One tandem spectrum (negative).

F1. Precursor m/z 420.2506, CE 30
x:374.245 abundance:100 ion:C21H32N3O3-
Ion formula probably C22H34N3O5-. tR 0.7 min.

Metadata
Organism or sample type: Homo sapiens
Mass spectrometer: Thermo Q Exactive HF hybrid Orbitrap
Preparation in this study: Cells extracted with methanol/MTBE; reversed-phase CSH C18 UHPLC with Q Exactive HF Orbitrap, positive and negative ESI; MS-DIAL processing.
This injection: mass range: lowmz; genotype: HADHA mutant; method: reversed phase C18, negative mode; material: iPSC-derived cardiomyocytes; treatment: fatty acid supplementation; time: 6 days
Title: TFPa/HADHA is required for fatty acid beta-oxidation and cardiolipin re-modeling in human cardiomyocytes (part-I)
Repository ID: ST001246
